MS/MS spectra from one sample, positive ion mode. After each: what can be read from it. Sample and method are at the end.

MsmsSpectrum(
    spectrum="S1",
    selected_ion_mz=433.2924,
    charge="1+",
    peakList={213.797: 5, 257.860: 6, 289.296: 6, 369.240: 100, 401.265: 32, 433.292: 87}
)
No annotation. Eluted at 6.2 min.

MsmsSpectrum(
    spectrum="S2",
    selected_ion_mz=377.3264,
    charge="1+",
    peakList={87.044: 1, 89.060: 100, 107.070: (9, "C4H11O3+"), 133.086: 45, 151.097: (10, "C6H15O4+"), 177.112: 8, 195.123: (73, "C8H19O5+ (loss of C13H26)"), 240.902: 1}
)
Likely formula C21H44O5 ([M+H]+, ion C21H45O5+). Likely class: Organooxygen compounds. Eluted at 6.2 min.
Possible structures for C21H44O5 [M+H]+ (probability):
- 0.46 2-[2-[2-(2-tridecoxyethoxy)ethoxy]ethoxy]ethanol, CCCCCCCCCCCCCOCCOCCOCCOCCO
- 0.03 2-[2-[2-[2-(11-methyldodecoxy)ethoxy]ethoxy]ethoxy]ethanol, CC(C)CCCCCCCCCCOCCOCCOCCOCCO
- 0.51 not listed

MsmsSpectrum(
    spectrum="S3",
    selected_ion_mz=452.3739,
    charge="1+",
    peakList={82.065: (33, "C5H8N+"), 94.065: (11, "C6H8N+"), 97.065: (6, "C6H9O+"), 119.086: (7, "C9H11+"), 133.101: (8, "C10H13+"), 148.112: (4, "C10H14N+"), 149.096: (6, "C10H13O+"), 150.128: (5, "C10H16N+"), 160.112: (18, "C11H14N+"), 161.096: (15, "C11H13O+"), 166.122: (8, "C10H16NO+"), 178.123: (100, "C11H16NO+"), 196.133: (8, "C11H18NO2+"), 434.362: (37, "C27H48NO3+ (loss of H2O)")}
)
Composition C27H50NO4+; not identified further. Eluted at 6.4 min.

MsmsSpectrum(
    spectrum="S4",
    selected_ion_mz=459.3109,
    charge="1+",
    peakList={81.070: (16, "C6H9+"), 95.086: (30, "C7H11+"), 97.101: (7, "C7H13+"), 107.085: (8, "C8H11+"), 109.101: (18, "C8H13+"), 121.101: (8, "C9H13+"), 123.116: (14, "C9H15+"), 135.117: (10, "C10H15+"), 145.101: (8, "C11H13+"), 149.132: (14, "C11H17+"), 163.148: (12, "C12H19+"), 191.106: (8, "C12H15O2+"), 231.138: (8, "C15H19O2+"), 315.232: (100, "C21H31O2+ (loss of C7H12O3)")}
)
Likely formula C28H42O5 ([M+H]+, ion C28H43O5+). Likely class: Prenol lipids. Eluted at 6.4 min.
Possible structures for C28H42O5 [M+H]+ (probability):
- 0.41 Chaxine B, CC(C)C(C)C=CC(C)C1CCC2C(=CC(=O)OC3(C)CCC(O)CC3=O)C(=O)CCC21C
- 0.16 CC(C)C(C)C=CC(C)C1CCC2C(=CC(=O)OC3CCC(C)(O)C(=O)C3)C(=O)CCC21C
- 0.43 not listed

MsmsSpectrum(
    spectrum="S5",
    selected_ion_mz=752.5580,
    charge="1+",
    peakList={79.054: (10, "C6H7+"), 81.070: (9, "C6H9+"), 85.101: (48, "C6H13+"), 91.054: (10, "C7H7+"), 93.070: (15, "C7H9+"), 99.117: (10, "C7H15+"), 107.086: (11, "C8H11+"), 119.085: (11, "C9H11+"), 131.085: (11, "C10H11+"), 159.117: (9, "C12H15+"), 255.211: (11, "C19H27+"), 273.220: (11, "C19H29O+"), 328.264: (9, "C22H34NO+"), 611.540: (100, "C41H71O3+ (loss of C2H8NO4P)")}
)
Composition C43H79NO7P+; not identified further. Likely class: Glycerophospholipids. Eluted at 6.6 min.

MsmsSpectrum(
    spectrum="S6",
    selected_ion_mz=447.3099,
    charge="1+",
    peakList={81.070: (5, "C6H9+"), 95.086: (69, "C7H11+"), 109.101: (9, "C8H13+"), 123.117: (6, "C9H15+"), 127.075: (6, "C7H11O2+"), 131.085: (5, "C10H11+"), 137.132: 4, 145.101: (5, "C11H13+"), 159.117: 3, 191.107: (9, "C12H15O2+"), 207.211: (11, "C15H27+"), 257.226: (7, "C19H29+ (loss of C8H14O5)"), 303.232: (100, "C20H31O2+ (loss of C7H12O3)"), 321.242: (6, "C20H33O3+ (loss of C7H10O2)")}
)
Composition C27H43O5+; not identified further. Eluted at 6.7 min.
Possible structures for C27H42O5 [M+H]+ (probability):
- 0.19 CC(C)CCCC(C)C1CCC2C(=CC(=O)OC3(C)CCC(O)CC3=O)C(=O)CCC21C
- 0.81 not listed

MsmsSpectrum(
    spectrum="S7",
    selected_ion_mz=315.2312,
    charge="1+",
    peakList={81.070: (7, "C6H9+"), 83.086: (13, "C6H11+"), 93.070: (12, "C7H9+"), 95.085: (6, "C7H11+"), 107.086: (11, "C8H11+"), 135.117: (6, "C10H15+ (loss of C11H16O2)"), 143.085: (6, "C11H11+ (loss of C10H20O2)"), 147.117: (7, "C11H15+ (loss of C10H16O2)"), 149.060: (7, "C9H9O2+ (loss of C12H22)"), 149.132: (19, "C11H17+ (loss of C10H14O2)"), 185.132: (6, "C14H17+ (loss of C7H14O2)"), 191.106: (7, "C12H15O2+ (loss of C9H16)"), 199.149: (6, "C15H19+ (loss of C6H12O2)"), 315.232: (100, "C21H31O2+ (precursor)")}
)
Composition C21H31O2+; not identified further. Eluted at 6.8 min.

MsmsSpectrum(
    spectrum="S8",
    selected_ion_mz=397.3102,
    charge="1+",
    peakList={95.085: (32, "C7H11+"), 105.070: (31, "C8H9+"), 131.085: (37, "C10H11+"), 145.101: (30, "C11H13+"), 155.085: (57, "C12H11+"), 157.101: (46, "C12H13+"), 169.101: (28, "C13H13+"), 173.096: (100, "C12H13O+"), 183.117: (27, "C14H15+"), 187.112: (43, "C13H15O+"), 197.132: (59, "C15H17+"), 337.289: (55, "C25H37+ (loss of C2H4O2)"), 379.300: (41, "C27H39O+ (loss of H2O)"), 397.310: (94, "C27H41O2+ (precursor)")}
)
Composition C27H41O2+; not identified further. Eluted at 7.4 min.

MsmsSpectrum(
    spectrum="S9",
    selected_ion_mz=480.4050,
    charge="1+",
    peakList={82.065: (34, "C5H8N+"), 94.065: (8, "C6H8N+"), 97.065: (6, "C6H9O+"), 112.076: (4, "C6H10NO+"), 119.086: (6, "C9H11+"), 133.101: (7, "C10H13+"), 148.112: (5, "C10H14N+"), 150.128: (4, "C10H16N+"), 160.112: (19, "C11H14N+"), 161.096: (17, "C11H13O+"), 166.122: (7, "C10H16NO+"), 178.122: (100, "C11H16NO+"), 196.133: (13, "C11H18NO2+"), 462.394: (32, "C29H52NO3+ (loss of H2O)")}
)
Composition C29H54NO4+; not identified further. Eluted at 7.4 min.

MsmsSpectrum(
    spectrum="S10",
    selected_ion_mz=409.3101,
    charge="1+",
    peakList={81.070: (26, "C6H9+"), 83.086: (56, "C6H11+"), 95.085: (23, "C7H11+"), 105.070: (22, "C8H9+"), 145.101: (33, "C11H13+"), 155.085: (34, "C12H11+"), 173.096: (47, "C12H13O+"), 187.112: (25, "C13H15O+"), 197.132: (42, "C15H17+"), 215.142: (23, "C15H19O+ (loss of C13H22O)"), 225.164: (26, "C17H21+ (loss of C11H20O2)"), 285.186: (25, "C19H25O2+ (loss of C9H16)"), 391.300: (59, "C28H39O+ (loss of H2O)"), 409.310: (100, "C28H41O2+ (precursor)")}
)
Composition C28H41O2+; not identified further. Likely class: Steroids and steroid derivatives. Eluted at 7.5 min.

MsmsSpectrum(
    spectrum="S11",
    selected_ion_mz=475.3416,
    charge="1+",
    peakList={83.086: (7, "C6H11+"), 95.086: (78, "C7H11+"), 109.065: (7, "C7H9O+"), 109.101: (15, "C8H13+"), 123.117: (14, "C9H15+"), 131.085: (7, "C10H11+"), 145.101: (7, "C11H13+"), 191.106: (14, "C12H15O2+"), 219.138: (7, "C14H19O2+"), 235.242: (8, "C17H31+"), 303.233: (11, "C20H31O2+ (loss of C9H16O3)"), 304.235: 18, 331.263: (100, "C22H35O2+ (loss of C7H12O3)"), 349.274: (9, "C22H37O3+ (loss of C7H10O2)")}
)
Composition C29H47O5+; not identified further. Eluted at 7.6 min.

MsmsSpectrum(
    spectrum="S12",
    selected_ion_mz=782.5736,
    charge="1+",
    peakList={81.070: 3, 83.086: 3, 86.097: (20, "C5H12N+"), 95.085: 3, 109.101: 2, 125.000: 4, 146.982: (45, "C2H5NaO4P+"), 184.073: 100, 185.076: 6, 359.257: 5, 577.520: 7, 599.501: 19, 723.492: (15, "C39H73NaO8P+ (loss of C3H9N)"), 782.572: (21, "C42H82NNaO8P+ (precursor)")}
)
Composition C42H82NNaO8P+; not identified further. Likely class: Glycerophospholipids. Eluted at 7.9 min.

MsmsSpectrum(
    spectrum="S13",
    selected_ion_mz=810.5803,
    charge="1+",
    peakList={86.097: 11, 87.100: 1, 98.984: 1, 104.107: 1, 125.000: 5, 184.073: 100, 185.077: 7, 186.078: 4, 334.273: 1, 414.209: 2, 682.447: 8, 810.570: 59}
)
Not annotated. Eluted at 8.0 min.

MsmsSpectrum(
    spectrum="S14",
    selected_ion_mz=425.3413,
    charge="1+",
    peakList={83.086: (26, "C6H11+"), 105.070: (20, "C8H9+"), 131.085: (25, "C10H11+"), 155.085: (39, "C12H11+"), 157.101: (19, "C12H13+"), 173.096: (100, "C12H13O+"), 175.112: (19, "C12H15O+"), 187.111: (25, "C13H15O+"), 191.107: (44, "C12H15O2+"), 197.133: (38, "C15H17+"), 365.321: (30, "C27H41+ (loss of C2H4O2)"), 367.300: (22, "C26H39O+ (loss of C3H6O)"), 407.331: (44, "C29H43O+ (loss of H2O)"), 425.341: (90, "C29H45O2+ (precursor)")}
)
Composition C29H45O2+; not identified further. Likely class: Steroids and steroid derivatives. Eluted at 8.2 min.

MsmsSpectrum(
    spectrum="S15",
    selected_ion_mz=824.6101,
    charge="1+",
    peakList={86.097: (11, "C5H12N+"), 104.107: 2, 125.000: (5, "C2H6O4P+"), 184.073: (100, "C5H15NO4P+"), 185.077: 3, 186.078: 1, 696.462: 2}
)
Likely formula C47H86NO8P ([M+H]+, ion C47H87NO8P+). Likely class: Glycerophospholipids. Eluted at 8.5 min.

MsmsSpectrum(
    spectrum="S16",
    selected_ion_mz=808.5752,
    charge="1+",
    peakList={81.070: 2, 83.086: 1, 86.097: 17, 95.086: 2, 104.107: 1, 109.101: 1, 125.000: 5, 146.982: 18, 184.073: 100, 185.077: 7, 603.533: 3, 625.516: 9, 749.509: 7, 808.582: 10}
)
Unassigned. Eluted at 8.9 min.

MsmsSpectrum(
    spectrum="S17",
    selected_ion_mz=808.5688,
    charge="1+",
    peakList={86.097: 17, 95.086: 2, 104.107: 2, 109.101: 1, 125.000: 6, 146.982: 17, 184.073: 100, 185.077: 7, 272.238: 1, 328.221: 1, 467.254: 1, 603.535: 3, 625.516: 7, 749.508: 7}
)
Not annotated. Eluted at 9.0 min.

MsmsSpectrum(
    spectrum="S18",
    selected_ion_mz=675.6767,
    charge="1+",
    peakList={81.070: (13, "C6H9+"), 83.086: (25, "C6H11+"), 95.085: (13, "C7H11+"), 97.101: (19, "C7H13+"), 109.101: (12, "C8H13+"), 111.117: (15, "C8H15+"), 114.091: (9, "C6H12NO+"), 121.101: (11, "C9H13+"), 125.096: (6, "C8H13O+"), 135.117: (11, "C10H15+"), 149.132: (11, "C11H17+"), 303.305: (14, "C22H39+"), 321.315: (24, "C22H41O+"), 338.342: (100, "C22H44NO+")}
)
Composition C44H87N2O2+; not identified further. Likely class: Fatty Acyls. Eluted at 9.1 min.

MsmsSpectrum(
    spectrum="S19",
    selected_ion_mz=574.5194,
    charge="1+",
    peakList={81.070: (30, "C6H9+"), 93.070: (62, "C7H9+"), 95.085: (31, "C7H11+"), 107.086: (62, "C8H11+"), 131.086: (36, "C10H11+"), 143.086: (42, "C11H11+"), 145.101: (38, "C11H13+"), 159.117: (29, "C12H15+"), 185.133: (32, "C14H17+"), 255.211: (83, "C19H27+"), 272.237: (100, "C19H30N+"), 273.221: (78, "C19H29O+"), 284.295: (66, "C18H38NO+"), 290.248: (61, "C19H32NO+")}
)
Likely formula C37H67NO3 ([M+H]+, ion C37H68NO3+). Eluted at 9.4 min.
Possible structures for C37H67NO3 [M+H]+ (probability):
- 0.47 CCCCCCCCCCCCCCCCCC(=O)NC(CO)(CO)CCc1ccc(CCCCCCCC)cc1
- 0.53 not listed

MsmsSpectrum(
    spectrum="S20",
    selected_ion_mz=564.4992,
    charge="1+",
    peakList={108.081: (14, "C7H10N+"), 119.086: (24, "C9H11+"), 127.112: (31, "C8H15O+"), 131.086: (12, "C10H11+"), 136.112: (20, "C9H14N+"), 148.112: (98, "C10H14N+"), 164.143: (58, "C11H18N+"), 256.264: (24, "C16H34NO+"), 272.237: (29, "C19H30N+"), 290.248: (100, "C19H32NO+"), 308.258: (13, "C19H34NO2+"), 386.343: 12, 528.476: (21, "C35H62NO2+ (loss of 2 H2O)"), 546.487: (33, "C35H64NO3+ (loss of H2O)")}
)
Tentative composition C35H66NO4+. Eluted at 9.4 min.

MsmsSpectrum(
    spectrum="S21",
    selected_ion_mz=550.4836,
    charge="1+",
    peakList={79.054: (12, "C6H7+"), 81.070: (31, "C6H9+"), 82.065: (17, "C5H8N+"), 95.086: (29, "C7H11+"), 109.101: (26, "C8H13+"), 117.070: (13, "C9H9+"), 123.117: (12, "C9H15+"), 131.086: (12, "C10H11+"), 159.117: (14, "C12H15+"), 243.210: (34, "C18H27+"), 260.237: (100, "C18H30N+"), 272.258: (24, "C16H34NO2+"), 278.248: (19, "C18H32NO+"), 368.315: (13, "C22H42NO3+ (loss of C12H22O)")}
)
Composition C34H64NO4+; not identified further. Likely class: Fatty Acyls. Eluted at 10.0 min.

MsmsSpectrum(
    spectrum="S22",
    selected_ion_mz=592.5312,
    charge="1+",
    peakList={93.070: (10, "C7H9+"), 108.081: (11, "C7H10N+"), 119.085: (28, "C9H11+"), 127.112: (28, "C8H15O+"), 131.086: (21, "C10H11+"), 135.117: (13, "C10H15+"), 136.112: (21, "C9H14N+"), 148.112: (100, "C10H14N+"), 164.143: (55, "C11H18N+"), 272.237: (26, "C19H30N+"), 284.296: (27, "C18H38NO+"), 290.248: (85, "C19H32NO+"), 556.510: (11, "C37H66NO2+ (loss of 2 H2O)"), 574.524: 24}
)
Tentative composition C37H70NO4+. Eluted at 10.3 min.

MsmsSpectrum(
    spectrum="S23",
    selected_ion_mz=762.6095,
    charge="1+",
    peakList={83.086: 4, 86.060: (5, "C4H8NO+"), 184.073: 5, 236.237: (7, "C16H30N+"), 252.269: (5, "C17H34N+"), 254.248: (16, "C16H32NO+"), 264.269: (25, "C18H34N+"), 265.253: (9, "C18H33O+"), 272.258: (5, "C16H34NO2+"), 282.279: (57, "C18H36NO+"), 300.290: (27, "C18H38NO2+"), 564.534: (19, "C36H70NO3+ (loss of C6H14O7)"), 582.546: (100, "C36H72NO4+ (loss of C6H12O6)"), 600.557: (28, "C36H74NO5+ (loss of C6H10O5)")}
)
Likely formula C42H83NO10 ([M+H]+, ion C42H84NO10+). Likely class: Sphingolipids. Eluted at 10.3 min.

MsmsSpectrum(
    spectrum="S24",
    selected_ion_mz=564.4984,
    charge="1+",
    peakList={81.070: (86, "C6H9+"), 95.086: (41, "C7H11+"), 105.070: (25, "C8H9+"), 109.101: (37, "C8H13+"), 117.070: (22, "C9H9+"), 119.086: (23, "C9H11+"), 131.085: (34, "C10H11+"), 145.101: (27, "C11H13+"), 159.117: (34, "C12H15+"), 243.211: (32, "C18H27+"), 257.226: (48, "C19H29+"), 260.238: (100, "C18H30N+"), 274.253: (37, "C19H32N+"), 546.490: (24, "C35H64NO3+ (loss of H2O)")}
)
Composition C35H66NO4+; not identified further. Eluted at 10.3 min.

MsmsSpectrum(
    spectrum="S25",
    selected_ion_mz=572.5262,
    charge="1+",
    peakList={81.070: (7, "C6H9+"), 83.085: (7, "C6H11+"), 95.085: (5, "C7H11+"), 97.101: (6, "C7H13+"), 224.238: (11, "C15H30N+"), 236.237: (41, "C16H30N+"), 237.221: (14, "C16H29O+"), 254.248: (90, "C16H32NO+"), 272.258: (35, "C16H34NO2+"), 282.279: (19, "C18H36NO+"), 518.493: (5, "C34H64NO2+ (loss of 3 H2O)"), 536.506: (23, "C34H66NO3+ (loss of 2 H2O)"), 554.514: (100, "C34H68NO4+ (loss of H2O)"), 572.527: (8, "C34H70NO5+ (precursor)")}
)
Likely formula C34H69NO5 ([M+H]+, ion C34H70NO5+). Likely class: Sphingolipids. Eluted at 10.5 min.

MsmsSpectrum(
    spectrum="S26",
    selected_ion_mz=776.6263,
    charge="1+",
    peakList={86.060: (7, "C4H8NO+"), 95.086: (6, "C7H11+"), 264.269: (9, "C18H34N+"), 266.284: (7, "C18H36N+"), 268.262: (7, "C17H34NO+"), 278.284: (25, "C19H36N+"), 279.269: (10, "C19H35O+"), 282.280: (14, "C18H36NO+"), 296.294: (55, "C19H38NO+"), 300.291: (9, "C18H38NO2+"), 314.305: (14, "C19H40NO2+"), 578.552: (21, "C37H72NO3+ (loss of C6H14O7)"), 596.562: (100, "C37H74NO4+ (loss of C6H12O6)"), 614.570: (28, "C37H76NO5+ (loss of C6H10O5)")}
)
Likely formula C43H85NO10 ([M+H]+, ion C43H86NO10+). Eluted at 10.6 min.

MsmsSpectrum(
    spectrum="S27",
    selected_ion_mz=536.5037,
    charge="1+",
    peakList={79.054: 2, 81.070: 3, 87.013: 2, 93.070: 2, 94.065: (6, "C6H8N+"), 95.086: 2, 119.085: 2, 121.101: 2, 250.253: (4, "C17H32N+"), 256.263: 4, 262.253: (100, "C18H32N+"), 280.264: (11, "C18H34NO+"), 500.485: 3, 518.494: (10, "C34H64NO2+ (loss of H2O)")}
)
Likely formula C34H65NO3 ([M+H]+, ion C34H66NO3+). Eluted at 11.0 min.

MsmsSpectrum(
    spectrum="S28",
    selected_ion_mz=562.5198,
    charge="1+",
    peakList={81.070: (63, "C6H9+"), 95.086: (41, "C7H11+"), 119.086: (20, "C9H11+"), 131.086: (22, "C10H11+"), 145.101: (32, "C11H13+"), 159.117: (22, "C12H15+"), 257.226: (46, "C19H29+"), 260.237: (100, "C18H30N+"), 270.279: (45, "C17H36NO+"), 274.253: (77, "C19H32N+"), 278.249: (20, "C18H32NO+"), 284.294: (20, "C18H38NO+"), 292.264: (24, "C19H34NO+"), 544.509: (34, "C36H66NO2+ (loss of H2O)")}
)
Lipid Cer 36:3;O2 (C36H67NO3, [M+H]+); chains and positions are not fixed. Eluted at 11.2 min.

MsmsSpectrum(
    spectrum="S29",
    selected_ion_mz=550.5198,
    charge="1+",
    peakList={79.055: (6, "C6H7+"), 94.065: (13, "C6H8N+"), 95.086: (8, "C7H11+"), 96.081: (9, "C6H10N+"), 105.070: (6, "C8H9+"), 108.081: (6, "C7H10N+"), 119.086: (7, "C9H11+"), 168.139: (7, "C10H18NO+"), 250.254: (7, "C17H32N+"), 256.263: (17, "C16H34NO+"), 262.253: (100, "C18H32N+"), 276.269: (86, "C19H34N+"), 280.264: (14, "C18H34NO+"), 532.510: (17, "C35H66NO2+ (loss of H2O)")}
)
Likely formula C35H67NO3 ([M+H]+, ion C35H68NO3+). Eluted at 11.3 min.

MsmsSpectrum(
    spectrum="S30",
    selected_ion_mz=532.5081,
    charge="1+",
    peakList={81.070: (5, "C6H9+"), 82.065: 3, 93.070: 3, 94.065: (9, "C6H8N+"), 105.070: 3, 119.086: 4, 121.101: 3, 250.253: 3, 262.253: (100, "C18H32N+"), 270.279: 3, 276.268: (14, "C19H34N+"), 280.264: (12, "C18H34NO+"), 514.497: (5, "C35H64NO+ (loss of H2O)"), 532.502: 8}
)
Composition C35H66NO2+; not identified further. Likely class: Fatty Acyls. Possibly an in-source product of S29. Eluted at 11.3 min.

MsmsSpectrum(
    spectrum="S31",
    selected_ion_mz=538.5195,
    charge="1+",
    peakList={82.065: (5, "C5H8N+"), 83.086: 1, 95.085: 2, 224.238: 2, 236.237: (30, "C16H30N+"), 250.253: (4, "C17H32N+"), 252.269: (10, "C17H34N+"), 254.247: 3, 264.269: (100, "C18H34N+"), 282.279: (11, "C18H36NO+"), 502.499: 3, 520.511: (9, "C34H66NO2+ (loss of H2O)")}
)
Head-group and chain ions give ceramide: Cer 18:1;O2/16:0, C34H67NO3, [M+H]+. Eluted at 11.6 min.

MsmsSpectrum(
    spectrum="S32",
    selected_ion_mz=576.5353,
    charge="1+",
    peakList={81.070: (85, "C6H9+"), 95.085: (46, "C7H11+"), 105.070: (19, "C8H9+"), 109.101: (22, "C8H13+"), 131.085: (24, "C10H11+"), 145.101: (26, "C11H13+"), 159.117: (28, "C12H15+"), 173.133: (19, "C13H17+"), 257.226: (63, "C19H29+"), 274.253: (100, "C19H32N+"), 275.237: (20, "C19H31O+"), 284.295: (68, "C18H38NO+"), 292.263: (27, "C19H34NO+"), 558.524: (19, "C37H68NO2+ (loss of H2O)")}
)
Likely formula C37H69NO3 ([M+H]+, ion C37H70NO3+). Likely class: Sphingolipids. Eluted at 11.7 min.

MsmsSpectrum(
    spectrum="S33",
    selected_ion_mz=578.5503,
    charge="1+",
    peakList={79.054: (6, "C6H7+"), 93.070: (4, "C7H9+"), 95.086: (4, "C7H11+"), 96.081: (5, "C6H10N+"), 105.070: (4, "C8H9+"), 108.081: (6, "C7H10N+"), 133.101: (5, "C10H13+"), 147.117: 4, 259.242: (7, "C19H31+"), 276.268: (100, "C19H34N+"), 284.294: (21, "C18H38NO+"), 294.280: (11, "C19H36NO+"), 380.352: (4, "C24H46NO2+ (loss of C13H26O)"), 560.541: (9, "C37H70NO2+ (loss of H2O)")}
)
Likely formula C37H71NO3 ([M+H]+, ion C37H72NO3+). Eluted at 12.4 min.

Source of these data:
Organism: Tunicata
Instrument: 6545 Q-TOF LC/MS
Preparation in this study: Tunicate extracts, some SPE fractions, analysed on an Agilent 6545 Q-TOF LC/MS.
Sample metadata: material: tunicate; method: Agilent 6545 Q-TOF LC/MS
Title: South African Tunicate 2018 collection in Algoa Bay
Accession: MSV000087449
